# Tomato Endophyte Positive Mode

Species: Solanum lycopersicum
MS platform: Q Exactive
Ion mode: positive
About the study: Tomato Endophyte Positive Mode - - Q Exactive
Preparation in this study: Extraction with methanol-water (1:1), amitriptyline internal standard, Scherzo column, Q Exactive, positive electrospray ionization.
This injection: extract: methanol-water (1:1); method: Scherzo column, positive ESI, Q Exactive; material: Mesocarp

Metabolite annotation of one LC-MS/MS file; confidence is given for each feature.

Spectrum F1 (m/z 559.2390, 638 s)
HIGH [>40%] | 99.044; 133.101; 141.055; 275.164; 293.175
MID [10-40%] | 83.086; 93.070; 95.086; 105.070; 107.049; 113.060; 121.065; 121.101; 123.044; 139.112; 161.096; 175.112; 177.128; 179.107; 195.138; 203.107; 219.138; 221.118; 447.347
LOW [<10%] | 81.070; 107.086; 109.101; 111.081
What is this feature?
Ion formula C26H39O13+; adduct and structure open.

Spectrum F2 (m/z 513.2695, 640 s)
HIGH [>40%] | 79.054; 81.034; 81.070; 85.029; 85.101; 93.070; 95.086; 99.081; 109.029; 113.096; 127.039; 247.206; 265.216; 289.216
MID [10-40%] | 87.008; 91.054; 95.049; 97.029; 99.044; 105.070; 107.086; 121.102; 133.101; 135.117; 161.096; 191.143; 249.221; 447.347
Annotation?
Fragments: 265.216 C17H29O2+, 247.206 C17H27O+, 113.096 C7H13O+, 85.029 C4H5O2+, 81.070 C6H9+, 81.034 C5H5O+. Ion formula C26H41O10+; adduct and structure open.

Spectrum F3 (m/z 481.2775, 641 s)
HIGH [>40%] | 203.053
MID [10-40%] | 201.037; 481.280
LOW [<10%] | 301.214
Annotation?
Ion C24H42NaO8+, likely [M+Na]+ of C24H42O8; structure open.

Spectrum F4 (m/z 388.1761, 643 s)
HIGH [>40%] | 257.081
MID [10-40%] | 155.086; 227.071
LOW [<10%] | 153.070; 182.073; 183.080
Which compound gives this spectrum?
Fragment formulas: 257.081 C15H13O4+, 227.071 C14H11O3+, 183.080 C13H11O+, 155.086 C12H11+. Ion formula C21H26NO6+; adduct and structure open.

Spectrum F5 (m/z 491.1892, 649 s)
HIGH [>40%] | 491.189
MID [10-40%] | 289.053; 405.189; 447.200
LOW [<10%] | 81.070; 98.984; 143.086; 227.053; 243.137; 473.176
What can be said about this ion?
Ion C23H32NaO10+, likely [M+Na]+ of C23H32O10; structure open.

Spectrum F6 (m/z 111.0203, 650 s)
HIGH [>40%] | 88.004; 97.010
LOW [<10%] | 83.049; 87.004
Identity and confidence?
No annotation.

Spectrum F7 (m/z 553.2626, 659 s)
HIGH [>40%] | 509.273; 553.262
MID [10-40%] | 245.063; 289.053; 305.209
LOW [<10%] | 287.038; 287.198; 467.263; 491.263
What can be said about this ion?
Fragments: 509.273 C25H42NaO9+, 289.053 C9H14NaO9+, 245.063 C8H14NaO7+. Ion C26H42NaO11+, likely [M+Na]+ of C26H42O11; structure open.

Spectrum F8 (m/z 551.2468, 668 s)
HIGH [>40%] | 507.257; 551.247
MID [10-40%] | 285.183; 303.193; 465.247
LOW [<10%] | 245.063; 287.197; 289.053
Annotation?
Fragments: 507.257 C25H40NaO9+, 303.193 C17H28NaO3+, 289.053 C9H14NaO9+, 285.183 C17H26NaO2+, 245.063 C8H14NaO7+. Ion C26H40NaO11+, likely [M+Na]+ of C26H40O11; structure open.

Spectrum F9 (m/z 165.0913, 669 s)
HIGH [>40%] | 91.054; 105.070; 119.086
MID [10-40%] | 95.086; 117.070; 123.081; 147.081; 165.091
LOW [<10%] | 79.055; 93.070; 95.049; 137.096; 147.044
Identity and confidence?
Fragment formulas: 147.081 C10H11O+, 123.081 C8H11O+, 119.086 C9H11+, 105.070 C8H9+, 95.086 C7H11+, 91.054 C7H7+. Ion formula C10H13O2+; adduct and structure open.

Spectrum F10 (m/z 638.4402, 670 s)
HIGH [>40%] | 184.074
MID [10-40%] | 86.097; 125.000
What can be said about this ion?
Ion formula C32H65NO9P+; adduct and structure open. Class: Glycerophospholipids.

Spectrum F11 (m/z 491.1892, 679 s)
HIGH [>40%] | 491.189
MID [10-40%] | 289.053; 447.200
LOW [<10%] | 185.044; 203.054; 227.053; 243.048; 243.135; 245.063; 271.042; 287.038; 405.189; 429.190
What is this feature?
Ion C23H32NaO10+, likely [M+Na]+ of C23H32O10; structure open.

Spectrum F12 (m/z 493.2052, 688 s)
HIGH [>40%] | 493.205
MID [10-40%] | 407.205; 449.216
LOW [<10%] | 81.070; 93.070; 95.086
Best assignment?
Ion C23H34NaO10+, likely [M+Na]+ of C23H34O10; structure open.

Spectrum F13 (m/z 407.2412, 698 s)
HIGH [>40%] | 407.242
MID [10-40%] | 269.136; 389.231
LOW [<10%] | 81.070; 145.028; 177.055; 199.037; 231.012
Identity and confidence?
Peaks explained: 389.231 C21H34NaO5+, 269.136 C12H22NaO5+, 177.055 C10H9O3+, 145.028 C9H5O2+. Ion C21H36NaO6+, likely [M+Na]+ of C21H36O6; structure open.

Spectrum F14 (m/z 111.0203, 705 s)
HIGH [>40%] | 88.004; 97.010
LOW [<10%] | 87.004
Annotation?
Unassigned.

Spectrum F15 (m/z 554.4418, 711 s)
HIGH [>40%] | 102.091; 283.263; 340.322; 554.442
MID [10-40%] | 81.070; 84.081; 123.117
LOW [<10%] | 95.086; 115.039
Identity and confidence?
Ion formula C32H60NO6+; adduct and structure open. Class: Fatty Acyls.

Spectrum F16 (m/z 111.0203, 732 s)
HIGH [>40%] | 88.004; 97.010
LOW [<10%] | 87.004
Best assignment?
Not annotated.

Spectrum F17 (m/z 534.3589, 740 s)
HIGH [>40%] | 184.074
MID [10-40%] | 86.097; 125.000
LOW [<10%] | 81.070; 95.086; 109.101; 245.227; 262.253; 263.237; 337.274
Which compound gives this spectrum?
Fragments: 263.237 C18H31O+, 262.253 C18H32N+, 184.074 C5H15NO4P+, 125.000 C2H6O4P+, 86.097 C5H12N+, 81.070 C6H9+. Lipid: LPC 19:2 (C27H52NO7P, [M+H]+). Double-bond position and branching are not determined.

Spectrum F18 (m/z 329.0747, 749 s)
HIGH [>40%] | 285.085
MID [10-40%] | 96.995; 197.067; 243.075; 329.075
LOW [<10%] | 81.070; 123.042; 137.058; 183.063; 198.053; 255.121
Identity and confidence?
Ion C14H14N2NaO6+, likely [M+Na]+ of C14H14N2O6; structure open.

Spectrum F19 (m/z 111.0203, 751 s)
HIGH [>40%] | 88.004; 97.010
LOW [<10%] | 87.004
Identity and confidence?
No confident match or formula.

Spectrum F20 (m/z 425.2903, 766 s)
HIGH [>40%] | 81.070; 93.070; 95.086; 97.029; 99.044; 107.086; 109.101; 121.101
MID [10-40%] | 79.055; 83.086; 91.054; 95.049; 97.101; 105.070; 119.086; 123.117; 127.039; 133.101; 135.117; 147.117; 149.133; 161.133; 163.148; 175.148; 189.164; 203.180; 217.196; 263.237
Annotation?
Fragments: 97.029 C5H5O2+, 95.086 C7H11+, 81.070 C6H9+. Ion formula C24H41O6+; adduct and structure open.

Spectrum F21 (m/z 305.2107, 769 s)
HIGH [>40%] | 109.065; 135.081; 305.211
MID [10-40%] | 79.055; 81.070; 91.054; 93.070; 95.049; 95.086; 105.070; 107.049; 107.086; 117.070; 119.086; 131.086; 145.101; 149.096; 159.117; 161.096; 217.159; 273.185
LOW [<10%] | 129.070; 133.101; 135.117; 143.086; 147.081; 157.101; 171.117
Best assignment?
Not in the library, but it fragments like nandrolone (CC12CCC3C4=C(CCC3C1CCC2O)CC(=O)CC4) offset by +30.0106 = +CH2O. So [M+H]+ of C19H28O3. The formula is firmer than the structure.

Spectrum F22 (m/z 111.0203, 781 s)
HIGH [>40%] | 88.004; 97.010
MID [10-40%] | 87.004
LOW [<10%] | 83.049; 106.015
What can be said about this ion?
No confident match or formula.
